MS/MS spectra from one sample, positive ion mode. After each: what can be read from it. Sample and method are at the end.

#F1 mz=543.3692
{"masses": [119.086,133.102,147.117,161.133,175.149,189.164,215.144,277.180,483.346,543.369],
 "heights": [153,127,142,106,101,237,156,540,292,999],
 "ion": ["C9H11+","C10H13+","C11H15+","C12H17+","C13H19+","C14H21+","C15H19O+","C17H25O3+","","C33H51O6+ (precursor)"]}
Call: Likely formula C33H50O6 ([M+H]+, ion C33H51O6+). Estimated probability 0.90. Eluted at 8.3 min.

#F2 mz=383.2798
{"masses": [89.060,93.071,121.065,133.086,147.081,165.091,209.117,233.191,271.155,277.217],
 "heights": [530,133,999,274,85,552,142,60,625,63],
 "ion": ["","C7H9+","C8H9O+","","C10H11O+","C10H13O2+","C12H17O3+","C16H25O+","C14H23O5+","C18H29O2+"]}
Call: Composition C22H39O5+; not identified further. Likely class: Benzene and substituted derivatives. Estimated probability 1.00. Eluted at 6.3 min.

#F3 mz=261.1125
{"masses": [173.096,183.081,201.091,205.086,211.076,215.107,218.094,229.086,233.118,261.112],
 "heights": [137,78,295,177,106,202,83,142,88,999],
 "ion": ["C12H13O+ loss of C3H4O3","C13H11O+ loss of C2H6O3","C13H13O2+ loss of C2H4O2","C12H13O3+ loss of C3H4O","C14H11O2+ loss of CH6O2","C14H15O2+ loss of CH2O2","C13H14O3+•","C14H13O3+ loss of CH4O","C14H17O3+ loss of CO","C15H17O4+ (precursor)"]}
Call: Composition C15H17O4+; not identified further. Estimated probability 0.99. Eluted at 5.4 min.

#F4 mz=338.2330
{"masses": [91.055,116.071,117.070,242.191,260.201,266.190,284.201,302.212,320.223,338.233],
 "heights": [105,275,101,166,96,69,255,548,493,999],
 "ion": ["C7H7+","C5H10NO2+","C9H9+","C17H24N+ loss of C2H8O4","C17H26NO+ loss of C2H6O3","C19H24N+ loss of H8O4","C19H26NO+ loss of 3 H2O","C19H28NO2+ loss of 2 H2O","C19H30NO3+ loss of H2O","C19H32NO4+ (precursor)"]}
Call: Likely formula C19H31NO4 ([M+H]+, ion C19H32NO4+). Estimated probability 0.95. Eluted at 3.2 min.
Candidates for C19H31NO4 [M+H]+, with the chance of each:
  OCC1NC(C(O)CCCCCCCc2ccccc2)C(O)C1O (in silico): 0.05
  Cc1ccc(CCCCCCC(O)C2NC(CO)C(O)C2O)cc1: 0.04
  CC1NC(C(O)CCCCCCC(O)c2ccccc2)C(O)C1O (in silico): 0.03
  something else: 0.88

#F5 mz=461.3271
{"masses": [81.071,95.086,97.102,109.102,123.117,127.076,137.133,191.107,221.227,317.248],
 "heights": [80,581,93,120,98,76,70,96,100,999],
 "ion": ["C6H9+","C7H11+","C7H13+","C8H13+","C9H15+","C7H11O2+","C10H17+","C12H15O2+","C16H29+","C21H33O2+"]}
Call: Ion formula probably C28H45O5+. Estimated probability 0.81. Eluted at 8.6 min.

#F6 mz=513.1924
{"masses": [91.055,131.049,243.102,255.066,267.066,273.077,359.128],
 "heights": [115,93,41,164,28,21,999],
 "ion": ["C7H7+","C9H7O+","C15H15O3+","C15H11O4+","","","C23H19O4+"]}
Call: Likely formula C31H28O7 ([M+H]+, ion C31H29O7+). Likely class: Diarylheptanoids. Estimated probability 0.97. Eluted at 6.7 min.
Candidates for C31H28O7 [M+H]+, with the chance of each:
  COc1cc(O)c(C(c2ccccc2)c2c(O)c(C)c(O)c3c2OC(c2ccccc2)CC3=O)c(O)c1C: 0.10
  something else: 0.90

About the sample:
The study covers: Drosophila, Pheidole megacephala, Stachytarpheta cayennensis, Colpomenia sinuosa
Instrument: Q Exactive
This injection: latitude and longitude as deposited: 21.62 N, 158.01 W; extract: methanol-water (7:3); method: C18 reverse phase, positive mode, Q Exactive
Dataset: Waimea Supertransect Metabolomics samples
